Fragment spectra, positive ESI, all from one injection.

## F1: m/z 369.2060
249.1636 = 32 (C19H21+)
267.1741 = 54 (C19H23O+)
291.1741 = 13 (C21H23O+ loss of C2H6O3)
295.1690 = 100 (C20H23O2+ loss of C3H6O2)
296.1753 = 13
309.1846 = 17
337.1794 = 13
341.2109 = 9 (C22H29O3+ loss of CO)
351.1951 = 16
369.2057 = 42 (C23H29O4+ (precursor))
Best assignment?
The ion is C23H29O4+. Eluted at 39.0 min.

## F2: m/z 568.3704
86.0970 = 81 (C5H12N+)
185.1284 = 28 (C9H17N2O2+)
224.1644 = 40 (C13H22NO2+)
241.1798 = 24 (C14H25O3+)
242.1742 = 23
295.2015 = 80 (C16H27N2O3+)
313.2119 = 100
408.2854 = 34 (C22H38N3O4+)
426.2959 = 70 (C22H40N3O5+)
497.3332 = 28 (C25H45N4O6+ loss of C3H5NO)
Best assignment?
Likely formula C28H49N5O7 ([M+H]+, ion C28H50N5O7+). Eluted at 38.9 min.
Ranked candidates for C28H49N5O7 [M+H]+: CCCCCCCCC1CC(=O)NCC(=O)NC(C)C(=O)NC(CC(C)C)C(=O)NC(C)C(=O)NC(C)C(=O)O1 (in silico) (8%); Isariin C, CCCCCCC1CC(=O)NCC(=O)NC(C(C)C)C(=O)NC(CC(C)C)C(=O)NC(C)C(=O)NC(C)C(=O)O1 (5%); CCCCCCC(C)C1CC(=O)NCC(=O)NC(C)C(=O)NC(CC(C)C)C(=O)NC(C)C(=O)NC(C)C(=O)O1 (in silico) (3%); something else (84%)

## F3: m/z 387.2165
239.1430 = 28 (C17H19O+)
239.1792 = 36 (C18H23+)
249.1636 = 39 (C19H21+)
267.1742 = 100 (C19H23O+)
281.1898 = 37 (C20H25O+)
285.1847 = 39 (C19H25O2+)
295.1691 = 70 (C20H23O2+ loss of C3H8O3)
309.1847 = 50 (C21H25O2+ loss of C2H6O3)
327.1953 = 23 (C21H27O3+ loss of C2H4O2)
341.2109 = 34 (C22H29O3+ loss of CH2O2)
Annotation?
The ion is C23H31O5+. Eluted at 38.7 min.

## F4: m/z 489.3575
161.1324 = 15 (C12H17+)
187.1481 = 14 (C14H19+)
189.1637 = 21 (C14H21+)
203.1794 = 24 (C15H23+)
249.1483 = 100 (C15H21O3+)
249.1842 = 13
435.3257 = 11 (C30H43O2+ loss of 3 H2O)
443.1736 = 17
453.3359 = 29 (C30H45O3+ loss of 2 H2O)
471.3466 = 21 (C30H47O4+ loss of H2O)
What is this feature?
The ion is C30H49O5+. Eluted at 38.7 min.

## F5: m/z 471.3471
189.1637 = 24 (C14H21+)
203.1794 = 23 (C15H23+)
231.1379 = 20 (C15H19O2+)
233.1534 = 17 (C15H21O2+)
249.1484 = 100 (C15H21O3+)
271.0963 = 46
299.2580 = 54 (C18H35O3+)
435.3254 = 17 (C30H43O2+ loss of 2 H2O)
453.3361 = 51 (C30H45O3+ loss of H2O)
471.3465 = 41 (C30H47O4+ (precursor))
Annotation?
The ion is C30H47O4+. Eluted at 38.8 min.

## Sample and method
Sample origin: Aspergillus nidulans
Mass spectrometer: Q Exactive
Preparation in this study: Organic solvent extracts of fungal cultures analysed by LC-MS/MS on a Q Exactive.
Strain: FGSC A4
Genotype: wild type
Extract: organic solvent extract
Dataset: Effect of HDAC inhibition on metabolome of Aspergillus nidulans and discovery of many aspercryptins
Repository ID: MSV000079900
